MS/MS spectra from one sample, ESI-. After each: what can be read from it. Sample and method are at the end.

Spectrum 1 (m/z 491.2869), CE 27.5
{"peaks": [[57.034, 26], [59.014, 999, "C2H3O2-"], [61.988, 37], [71.014, 263, "C3H3O2-"], [73.029, 107, "C3H5O2-"], [83.014, 48, "C4H3O2-"], [85.030, 153, "C4H5O2-"], [87.009, 25], [89.025, 48, "C3H5O3-"], [95.014, 21], [99.009, 46, "C4H3O3-"], [101.025, 302, "C4H5O3-"], [113.025, 133, "C5H5O3-"], [119.035, 27], [143.035, 21, "C6H7O4-"], [159.030, 39, "C6H7O5-"], [161.046, 206, "C6H9O5-"], [169.014, 22], [269.212, 38, "C16H29O3-"], [403.164, 22], [431.265, 270, "C22H39O8-"], [432.266, 37]]}
Result: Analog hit: a known compound | CC(O)C=CC1C(C)C(OC2OC(CO)C(O)C(O)C2O)C(O)CC1(C)C | [M+CH3COO]- | delta +42.0470 | +C3H6. So [M+CH3COO]- of C22H40O8. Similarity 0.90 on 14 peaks.

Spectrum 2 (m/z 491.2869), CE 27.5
{"peaks": [[57.034, 26], [59.014, 999, "C2H3O2-"], [61.988, 37], [71.014, 263, "C3H3O2-"], [73.029, 107, "C3H5O2-"], [83.014, 48, "C4H3O2-"], [85.030, 153, "C4H5O2-"], [87.009, 25], [89.025, 48, "C3H5O3-"], [95.014, 21], [99.009, 46, "C4H3O3-"], [101.025, 302, "C4H5O3-"], [113.025, 133, "C5H5O3-"], [119.035, 27], [143.035, 21, "C6H7O4-"], [159.030, 39, "C6H7O5-"], [161.046, 206, "C6H9O5-"], [169.014, 22], [269.212, 38, "C16H29O3-"], [403.164, 22], [431.265, 270, "C22H39O8-"], [432.266, 37]]}
Result: Level 3: related to the [M+CH3COO]- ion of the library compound, CC(O)C=CC1C(C)C(OC2OC(CO)C(O)C(O)C2O)C(O)CC1(C)C, with +C3H6 (+42.0470 Da). So [M+CH3COO]- of C22H40O8. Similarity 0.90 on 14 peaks.

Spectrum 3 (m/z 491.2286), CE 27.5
{"peaks": [[59.014, 86, "C2H3O2-"], [71.014, 87, "C3H3O2-"], [73.030, 35, "C3H5O2-"], [83.014, 23], [85.030, 52, "C4H5O2-"], [93.035, 341, "C6H5O-"], [95.014, 18], [101.025, 66, "C4H5O3-"], [113.025, 34], [119.050, 20], [123.045, 42, "C7H7O2-"], [136.017, 32], [137.025, 851, "C7H5O3-"], [138.028, 20], [145.030, 36, "C9H5O2-"], [151.040, 19], [154.015, 19], [163.040, 22], [168.030, 62], [329.139, 56, "C19H21O5-"], [453.212, 24], [491.229, 999, "C26H35O9- precursor"]]}
Result: C26H35O9-; most likely C26H36O9 as [M-H]-. No structure assigned.

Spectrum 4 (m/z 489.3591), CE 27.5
{"peaks": [[59.014, 5, "C2H3O2-"], [71.050, 18, "C4H7O-"], [427.323, 10, "C28H43O3-"], [429.337, 69, "C28H45O3-"], [430.343, 8], [489.359, 999, "C30H49O5- precursor"]]}
Result: Ion formula C30H49O5-; adduct and structure open. Class: Steroids and steroid derivatives.

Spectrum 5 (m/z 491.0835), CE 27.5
{"peaks": [[59.014, 54, "C2H3O2-"], [71.014, 21], [119.050, 35], [125.025, 105, "C6H5O3-"], [137.025, 20], [139.040, 151, "C7H7O3-"], [145.030, 69, "C9H5O2-"], [165.020, 90, "C8H5O4-"], [169.015, 150, "C7H5O5-"], [247.024, 22], [254.994, 21], [257.010, 25], [269.981, 248], [275.020, 45, "C13H7O7-"], [285.004, 136], [297.976, 542], [298.978, 32], [300.999, 101], [312.999, 999], [314.002, 53], [328.023, 658], [329.027, 44], [476.060, 77], [491.082, 695, "C22H19O13- precursor"]]}
Result: C22H19O13-; most likely C22H20O13 as [M-H]-. No structure assigned.
Possible structures for C22H20O13 [M-H]- (probability): 3,3'-Di-O-Methylellagic Acid 4'-Glucoside, COc1c(O)cc2c(=O)oc3c(OC)c(OC4OC(CO)C(O)C(O)C4O)cc4c(=O)oc1c2c34 20%; COc1cc2c(=O)oc3c(OC)c(OC4OC(CO)C(O)C(O)C4O)cc4c(=O)oc(c1O)c2c34 (in silico) 3%; COc1c(O)cc2c(=O)oc3c(OC)c(OC4OC(OC)C(O)C(O)C4O)cc4c(=O)oc1c2c34 3%; other 74%

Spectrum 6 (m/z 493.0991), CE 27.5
{"peaks": [[59.014, 79, "C2H3O2-"], [71.014, 63, "C3H3O2-"], [85.030, 26], [89.025, 37], [95.014, 21], [101.025, 39], [107.014, 42], [123.009, 95], [125.025, 366, "C6H5O3-"], [133.030, 128, "C8H5O2-"], [134.038, 35], [135.045, 750, "C8H7O2-"], [136.049, 21], [137.025, 44, "C7H5O3-"], [139.004, 26], [149.061, 110, "C9H9O2-"], [151.004, 47], [161.025, 695, "C9H5O3-"], [169.014, 468, "C7H5O5-"], [177.056, 275, "C10H9O3-"], [179.035, 986, "C9H7O4-"], [180.038, 35], [203.036, 27], [211.025, 89, "C9H7O6-"], [221.046, 397, "C11H9O5-"], [251.056, 399, "C12H11O6-"], [271.047, 66, "C11H11O8-"], [281.067, 480, "C13H13O7-"], [282.071, 24], [301.001, 21], [323.077, 81, "C15H15O8-"], [341.088, 435, "C15H17O9-"], [341.130, 21], [342.091, 23], [433.079, 33], [493.100, 999, "C22H21O13- precursor"]]}
Result: C22H21O13-; most likely C22H22O13 as [M-H]-. No structure assigned.
Possible structures for C22H22O13 [M-H]- (probability): O=C(C=Cc1ccc(O)c(O)c1)OCC1OC(OC(=O)c2cc(O)c(O)c(O)c2)C(O)C(O)C1O (in silico) 12%; other 88%

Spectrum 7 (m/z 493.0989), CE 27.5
{"peaks": [[125.025, 580, "C6H5O3-"], [133.030, 43, "C8H5O2-"], [135.045, 30], [145.030, 20], [161.024, 112, "C9H5O3-"], [169.014, 999, "C7H5O5-"], [170.017, 24], [179.035, 20], [314.980, 27], [315.985, 53], [323.077, 113, "C15H15O8-"], [331.010, 28], [331.067, 43, "C13H15O10-"]]}
Result: C22H21O13-; most likely C22H22O13 as [M-H]-. No structure assigned.

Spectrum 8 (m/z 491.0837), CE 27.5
{"peaks": [[269.981, 73], [270.988, 115], [283.996, 30], [285.004, 156], [286.011, 57], [297.976, 177], [298.983, 318], [312.999, 440], [314.007, 546], [315.011, 25], [328.023, 141], [329.030, 999, "C16H9O8-"], [330.034, 55], [491.084, 892, "C22H19O13- precursor"]]}
Result: C22H19O13-; most likely C22H20O13 as [M-H]-. No structure assigned.

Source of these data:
Species named by the depositors: Punica granatum
Mass spectrometer: Q Exactive
Study: Reference metabolome of Punica granatum, several tissues, redundant spectra removed
